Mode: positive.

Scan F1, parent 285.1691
67.0532 17 C5H7+
97.0626 2
109.1015 40 C8H13+
125.0226 25 C6H5O3+
127.1108 29 C8H15O+
135.0794 8 C9H11O+
141.0534 65 C7H9O3+
161.1278 5
169.0450 7
175.0785 4
185.1288 4
193.1181 12
203.1392 14
249.1495 76 C15H21O3+ (2 H2O lost)
267.1573 100 C15H23O4+ (H2O lost)
267.3195 6
267.7651 6
268.0536 4
285.1659 8 precursor
Call: Likely formula C15H24O5 ([M+H]+, ion C15H25O5+). Elutes at 1.9 min.
Chance of each structure for C15H24O5 [M+H]+: 6-(2,9-dihydroxynonyl)-4-hydroxy-3-methyl-2H-pyran-2-one, Cc1c(O)cc(CC(O)CCCCCCCO)oc1=O, p=0.23 | other, p=0.77

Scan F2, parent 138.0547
41.9937 6
55.9347 24
64.9769 9
65.0379 26 C5H5+ (C2H3NO2 lost)
68.0486 3
81.9362 55
82.9808 9
88.0139 3
92.0486 100 C6H6N+ (CH2O2 lost)
94.9883 9
97.0031 3
106.0049 12
110.9767 3
120.0438 75 C7H6NO+ (H2O lost)
122.0154 6
Call: The ion is C7H8NO2+. Elutes at 1.4 min.

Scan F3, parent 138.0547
55.9344 4
65.0379 22 C5H5+ (C2H3NO2 lost)
65.0705 1
68.9420 1
81.9364 13
92.0488 100 C6H6N+ (CH2O2 lost)
97.0049 1
120.0442 69 C7H6NO+ (H2O lost)
Call: The ion is C7H8NO2+. Class: Benzene and substituted derivatives. Elutes at 1.4 min.

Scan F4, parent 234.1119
107.0477 39 C7H7O+
110.0575 2
121.0287 2 C7H5O2+
128.0705 29 C6H10NO2+
128.1690 1
159.0813 3 C11H11O+ (C2H5NO2 lost)
192.9399 7
218.1144 3
234.1115 100 precursor
Call: The ion is C13H16NO3+. Elutes at 1.5 min.

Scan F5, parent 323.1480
95.0857 1
113.0973 2
175.0375 2
187.0392 2
193.0480 3 C10H9O4+
193.1407 2
207.0635 3 C11H11O4+
221.0438 1
231.0615 1
243.1357 1
251.1058 1
259.1284 1
261.1467 1
269.1174 8 C17H17O3+ (3 H2O lost)
281.1114 1
282.1370 1
286.8647 1
287.1266 44 C17H19O4+ (2 H2O lost)
305.1372 26 C17H21O5+ (H2O lost)
306.0541 1
306.1382 3
323.1485 100 precursor
Call: Likely formula C17H22O6 ([M+H]+, ion C17H23O6+). Elutes at 2.1 min.

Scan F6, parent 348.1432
43.0173 2 C2H3O+
86.0983 2
111.0446 7 C6H7O2+
119.0487 4 C8H7O+
123.0445 4 C7H7O2+
125.0582 4 C7H9O2+
138.0887 3
140.0699 7 C7H10NO2+
142.0854 4 C7H12NO2+
147.0428 2 C9H7O2+
150.0911 19 C9H12NO+
153.0547 9 C8H9O3+
165.0539 16 C9H9O3+
167.0691 3 C9H11O3+
183.0901 2
184.0959 40 C9H14NO3+
196.0959 40 C10H14NO3+
260.1262 9 C15H18NO3+ (C3H4O3 lost)
262.1089 3 C14H16NO4+ (C4H6O2 lost)
302.1362 3 C17H20NO4+ (CH2O2 lost)
345.6842 2
348.1439 100 precursor
Call: Likely formula C18H21NO6 ([M+H]+, ion C18H22NO6+). Class: Carboxylic acids and derivatives. Elutes at 1.5 min.

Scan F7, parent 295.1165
55.0535 12 C4H7+
79.0554 7 C6H7+
81.0699 8 C6H9+
85.0625 23
99.0803 13 C6H11O+
121.0251 7
129.0736 7
163.1079 7
173.0587 7 C11H9O2+
175.0377 21 C10H7O3+
189.0540 13 C11H9O3+
192.0735 12
203.0348 14
217.0799 14
219.0643 12 C12H11O4+ (C3H8O2 lost)
230.0559 7
231.0988 14 C14H15O3+ (CH2O2 + H2O lost)
241.0854 14 C15H13O3+ (3 H2O lost)
259.0941 44 C15H15O4+ (2 H2O lost)
275.0526 8
277.1058 100 C15H17O5+ (H2O lost)
295.1127 9
Call: Likely formula C15H18O6 ([M+H]+, ion C15H19O6+). Elutes at 1.6 min.

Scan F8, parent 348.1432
72.0781 1
97.0304 1
119.0492 5 C8H7O+
123.0440 14 C7H7O2+
125.0588 5 C7H9O2+
130.0461 3
131.0500 4 C9H7O+
147.0435 6 C9H7O2+
150.0907 24 C9H12NO+
153.0545 3 C8H9O3+
157.9147 1
165.0525 9 C9H9O3+
166.0833 3
184.0961 30 C9H14NO3+
196.0954 12 C10H14NO3+
197.1010 2
260.1253 10
288.8762 1
302.1367 4 C17H20NO4+ (CH2O2 lost)
304.1761 1
325.1342 2
348.1429 100 precursor
Call: Likely formula C18H21NO6 ([M+H]+, ion C18H22NO6+). Class: Carboxylic acids and derivatives. Elutes at 1.5 min.

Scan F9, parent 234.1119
68.0237 6
107.0477 12 C7H7O+
127.0628 3
128.0706 64 C6H10NO2+
150.0884 5
159.0810 5 C11H11O+ (C2H5NO2 lost)
170.0934 3
192.9394 3
217.1049 4
228.0730 4
234.1126 100 precursor
Call: Likely formula C13H15NO3 ([M+H]+, ion C13H16NO3+). Elutes at 1.6 min.

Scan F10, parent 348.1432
43.0173 46 C2H3O+
55.0172 27 C3H3O+
65.0386 26 C5H5+
67.0548 9 C5H7+
69.0696 8 C5H9+
83.0474 19 C5H7O+
91.0532 29 C7H7+
95.0490 57 C6H7O+
97.0266 27 C5H5O2+
107.0472 26 C7H7O+
111.0435 70 C6H7O2+
119.0486 100 C8H7O+
120.0534 9
121.0629 19 C8H9O+
123.0428 74 C7H7O2+
125.0589 26 C7H9O2+
129.0577 9
140.0697 30 C7H10NO2+
142.0861 15 C7H12NO2+
147.0422 20 C9H7O2+
150.0912 95 C9H12NO+
196.0931 7
Call: Likely formula C18H21NO6 ([M+H]+, ion C18H22NO6+). Elutes at 1.5 min.

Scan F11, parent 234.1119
79.0524 2 C6H7+
84.9573 2
100.0739 3 C5H10NO+
107.0488 28 C7H7O+
128.0697 29 C6H10NO2+
149.0948 6 C10H13O+ (C3H3NO2 lost)
192.9358 2
198.1504 1
203.0699 3 C12H11O3+ (CH5N lost)
234.1120 100 precursor
Call: Likely formula C13H15NO3 ([M+H]+, ion C13H16NO3+). Elutes at 1.5 min.

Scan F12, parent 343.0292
86.0954 6
197.1594 6
209.0781 4
215.0180 8 C12H7O2S+
252.0816 5
257.0396 14 C13H9N2O2S+ (C4H3Cl lost)
259.0516 4
261.0107 7
265.9066 4
267.2324 8
269.0223 10
275.9022 6
280.0292 15
297.0219 32 C16H10ClN2S+ (CH2O2 lost)
297.1109 11
297.3373 4
299.0359 16
314.0693 5
315.0326 13 C16H12ClN2OS+ (CO lost)
325.0166 14 C17H10ClN2OS+ (H2O lost)
325.1001 5
343.0309 100 precursor
Call: Tilomisole, O=C(O)Cc1sc2nc3ccccc3n2c1-c1ccc(Cl)cc1; C17H11ClN2O2S, [M+H]+. No standard was run. Elutes at 1.6 min.
Chance of each structure for C17H11ClN2O2S [M+H]+: Tilomisole, O=C(O)Cc1sc2nc3ccccc3n2c1-c1ccc(Cl)cc1, p=1.00 | other, p=0.00

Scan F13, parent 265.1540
43.0534 4
53.0370 6
55.0531 21 C4H7+
55.9347 4
57.0569 9
72.0804 50 C4H10N+
77.0384 27 C6H5+
91.0518 5 C2H7N2O2+
93.0685 14 C7H9+
103.0540 43 C8H7+
108.0794 8
118.9200 8
120.0800 100 C8H10N+
127.0756 4
130.9104 4
135.0434 10
173.0587 4
Call: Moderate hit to Valylphenylalanine, CC(C)C(N)C(=O)NC(Cc1ccccc1)C(=O)O; C14H20N2O3 as [M+H]+. The formula is firmer than the structure. Belongs to Organic acids and derivatives > Carboxylic acids and derivatives. Elutes at 1.6 min.

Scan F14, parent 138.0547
42.0338 1
66.0170 3
81.9365 39
82.9809 2
92.0494 15 C6H6N+ (CH2O2 lost)
97.0035 5
120.0442 100 C7H6NO+ (H2O lost)
120.1262 2
120.1595 2
124.9609 1
Call: The ion is C7H8NO2+. Elutes at 1.4 min.

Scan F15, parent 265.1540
55.0529 1 C4H7+
72.0805 100 C4H10N+ valine immonium
118.0820 1
120.0802 20 C8H10N+ phenylalanine immonium
136.9298 2
166.0862 22 C9H12NO2+ (piece *NC(Cc1ccccc1)C(=O)O)
177.9579 1
219.1465 2 C13H19N2O+ (CH2O2 lost)
248.1262 3
265.1531 13 precursor
Call: C14H20N2O3, seen as [M+H]+. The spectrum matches Valylphenylalanine, CC(C)C(N)C(=O)NC(Cc1ccccc1)C(=O)O (MSI level 2). Elutes at 1.5 min.

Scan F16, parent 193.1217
41.0389 7 C3H5+
43.0173 16 C2H3O+
51.0223 15 C4H3+
55.0526 11 C4H7+
69.0328 12 C4H5O+
81.0688 10 C6H9+
91.0530 39 C7H7+
92.0606 7
93.0681 21 C7H9+
97.0644 7 C6H9O+ (C6H8O lost)
105.0687 100 C8H9+ (C4H8O2 lost)
107.0841 19 C8H11+ (C4H6O2 lost)
111.0058 17
119.0856 64 C9H11+ (C3H6O2 lost)
131.0851 43 C10H11+ (C2H6O2 lost)
133.1003 81 C10H13+ (C2H4O2 lost)
134.1088 16
145.1000 11 C11H13+ (CH4O2 lost)
147.1149 26 C11H15+ (CH2O2 lost)
151.1104 8 C10H15O+ (C2H2O lost)
175.1107 12 C12H15O+ (H2O lost)
189.2237 5
Call: The ion is C12H17O2+. Elutes at 2.0 min.

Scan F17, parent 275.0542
69.0328 8 C4H5O+
113.1319 5
157.0692 2
173.0587 4 C11H9O2+
185.0583 5 C12H9O2+ (C2H2O4 lost)
186.1134 2
191.0692 11 C11H11O3+ (C3O3 lost)
201.0508 2
203.0689 4 C12H11O3+ (C2O3 lost)
203.9827 3
213.0548 2 C13H9O3+ (CH2O3 lost)
219.0646 42 C12H11O4+ (C2O2 lost)
229.0471 20 C13H9O4+ (CH2O2 lost)
231.0650 10 C13H11O4+ (CO2 lost)
234.1134 7
234.9985 3
243.0602 2
247.0589 43 C13H11O5+ (CO lost)
247.1617 1
257.0064 4
257.0422 18 C14H9O5+ (H2O lost)
275.0536 100 precursor
Call: Tentative composition C14H11O6+. Elutes at 1.7 min.
Chance of each structure for C14H10O6 [M+H]+: 3,4,8,9-tetrahydroxy-1-methylbenzo[c]chromen-6-one, Cc1cc(O)c(O)c2oc(=O)c3cc(O)c(O)cc3c12, p=0.06 | 3,4,9,10-tetrahydroxy-8-methylbenzo[c]chromen-6-one, Cc1cc2c(=O)oc3c(O)c(O)ccc3c2c(O)c1O, p=0.04 | 1,2,3-trihydroxy-6-methoxyxanthen-9-one, COc1ccc2c(=O)c3c(O)c(O)c(O)cc3oc2c1, p=0.04 | other, p=0.86

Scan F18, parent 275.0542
69.0331 5 C4H5O+
115.0525 1
135.0435 1
135.0799 1
145.0627 1
163.0735 2
173.0588 3 C11H9O2+
175.0742 2 C11H11O2+ (C3O4 lost)
177.0555 1
189.0153 1
191.0689 14 C11H11O3+ (C3O3 lost)
193.0479 1
201.0539 2 C12H9O3+ (C2H2O3 lost)
203.0692 4 C12H11O3+ (C2O3 lost)
213.0544 2 C13H9O3+ (CH2O3 lost)
219.0647 42 C12H11O4+ (C2O2 lost)
219.2487 1
229.0490 15 C13H9O4+ (CH2O2 lost)
231.0637 16 C13H11O4+ (CO2 lost)
247.0589 36 C13H11O5+ (CO lost)
257.0439 27 C14H9O5+ (H2O lost)
275.0543 100 precursor
Call: Likely formula C14H10O6 ([M+H]+, ion C14H11O6+). Elutes at 1.6 min.
Chance of each structure for C14H10O6 [M+H]+: 3,4,8,9-tetrahydroxy-1-methylbenzo[c]chromen-6-one, Cc1cc(O)c(O)c2oc(=O)c3cc(O)c(O)cc3c12, p=0.06 | 3,4,9,10-tetrahydroxy-8-methylbenzo[c]chromen-6-one, Cc1cc2c(=O)oc3c(O)c(O)ccc3c2c(O)c1O, p=0.04 | 1,2,3-trihydroxy-6-methoxyxanthen-9-one, COc1ccc2c(=O)c3c(O)c(O)c(O)cc3oc2c1, p=0.04 | other, p=0.86

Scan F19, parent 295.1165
67.0544 4 C5H7+
71.0488 4 C4H7O+
81.0696 13 C6H9+
85.0648 10 C5H9O+
99.0792 21 C6H11O+
121.0629 5 C8H9O+
135.0437 6 C8H7O2+
163.0379 10 C9H7O3+
175.0379 40 C10H7O3+
189.0193 4
189.0543 8 C11H9O3+
191.1064 6 C12H15O2+
199.0370 5 C12H7O3+ (C3H12O3 lost)
215.0716 5 C13H11O3+ (C2H8O3 lost)
217.0453 4
217.0647 4
231.0619 6 C13H11O4+ (C2H8O2 lost)
231.1024 5 C14H15O3+ (CH2O2 + H2O lost)
241.0829 14 C15H13O3+ (3 H2O lost)
249.1129 9 C14H17O4+ (CH2O2 lost)
259.0951 43 C15H15O4+ (2 H2O lost)
277.1058 100 C15H17O5+ (H2O lost)
Call: Likely formula C15H18O6 ([M+H]+, ion C15H19O6+). Elutes at 1.5 min.

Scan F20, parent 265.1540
43.0535 1
44.0482 2
55.0540 79 C4H7+
56.0051 1
56.0486 2 C3H6N+
57.0571 9
72.0803 100 C4H10N+ valine immonium
77.0375 2
103.0545 9 C8H7+
120.0801 24 C8H10N+ phenylalanine immonium
Call: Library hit: Valylphenylalanine; C14H20N2O3; [M+H]+; CC(C)C(N)C(=O)NC(Cc1ccccc1)C(=O)O. Isomers are not excluded. Class: Organic acids and derivatives / Carboxylic acids and derivatives. Elutes at 1.5 min.

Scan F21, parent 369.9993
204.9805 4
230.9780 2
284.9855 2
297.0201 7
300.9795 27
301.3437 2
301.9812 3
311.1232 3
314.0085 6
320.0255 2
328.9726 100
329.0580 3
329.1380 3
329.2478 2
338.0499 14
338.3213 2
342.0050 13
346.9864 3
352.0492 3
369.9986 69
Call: Not annotated. Elutes at 1.6 min.

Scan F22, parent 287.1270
81.0685 2 C6H9+
97.0642 2 C6H9O+
109.1008 2 C8H13+
135.1174 4 C10H15+
165.0514 2
175.0382 12 C10H7O3+
177.0098 2
187.0385 8 C11H7O3+
189.0154 2
189.0551 3 C11H9O3+ (C6H10O lost)
189.0885 2 C12H13O2+ (C5H6O2 lost)
191.0308 2
201.1243 2
205.1007 3 C16H13+ (CH6O4 lost)
215.0675 3 C13H11O3+ (C4H8O lost)
227.0703 7 C14H11O3+ (C3H8O lost)
228.0767 3
240.0790 2
245.0801 2 C14H13O4+ (C3H6 lost)
259.1309 6 C16H19O3+ (CO lost)
269.1159 17 C17H17O3+ (H2O lost)
287.1276 100 precursor
Call: The ion is C17H19O4+. Elutes at 2.1 min.

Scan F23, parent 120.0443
51.0210 7 C4H3+ (C3H3NO lost)
55.9555 5
58.0640 11
60.9865 8
63.0221 9 C5H3+ (C2H3NO lost)
65.0380 100 C5H5+ (C2HNO lost)
65.0741 5
66.0323 9 C4H4N+ (C3H2O lost)
78.9849 10
98.0613 2
Call: The ion is C7H6NO+. Elutes at 1.4 min.

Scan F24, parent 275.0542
69.0333 7 C4H5O+
91.0521 2
107.0093 2
117.0694 2
128.0592 3
139.0575 2
141.0687 3 C11H9+
151.0383 2 C8H7O3+
173.0587 4 C11H9O2+
175.0742 3 C11H11O2+ (C3O4 lost)
191.0346 1
191.0688 16 C11H11O3+ (C3O3 lost)
192.9410 4
193.0490 2
201.0517 5 C12H9O3+ (C2H2O3 lost)
203.0704 5 C12H11O3+ (C2O3 lost)
219.0642 50 C12H11O4+ (C2O2 lost)
229.0494 12 C13H9O4+ (CH2O2 lost)
231.0639 17 C13H11O4+ (CO2 lost)
247.0592 37 C13H11O5+ (CO lost)
257.0444 40 C14H9O5+ (H2O lost)
275.0543 100 precursor
Call: Likely formula C14H10O6 ([M+H]+, ion C14H11O6+). Elutes at 1.6 min.
Chance of each structure for C14H10O6 [M+H]+: 3,4,8,9-tetrahydroxy-1-methylbenzo[c]chromen-6-one, Cc1cc(O)c(O)c2oc(=O)c3cc(O)c(O)cc3c12, p=0.06 | 3,4,9,10-tetrahydroxy-8-methylbenzo[c]chromen-6-one, Cc1cc2c(=O)oc3c(O)c(O)ccc3c2c(O)c1O, p=0.04 | 1,2,3-trihydroxy-6-methoxyxanthen-9-one, COc1ccc2c(=O)c3c(O)c(O)c(O)cc3oc2c1, p=0.04 | other, p=0.86

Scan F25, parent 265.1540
44.0487 5
55.0541 88 C4H7+
57.0572 6
72.0803 100 C4H10N+ valine immonium
91.0519 3
103.0536 30 C8H7+
107.0478 9 C7H7O+
117.0663 8
118.9200 9
120.0803 59 C8H10N+ phenylalanine immonium
136.9304 7
136.9994 4
Call: Neutral formula C14H20N2O3 ([M+H]+); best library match Valylphenylalanine, SMILES O=C(O)C(Cc1ccccc1)NC(=O)C(N)C(C)C. A positional isomer or stereoisomer could give the same spectrum. Elutes at 1.5 min.

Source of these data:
Sample origin: Penicillium atrosanguineum
Instrument: 6545 Q-TOF LC/MS
Extract: methanol 1:1
Strain: 34669
Time: 11 days
Medium: liquid CYA
Genotype: wild type
Project: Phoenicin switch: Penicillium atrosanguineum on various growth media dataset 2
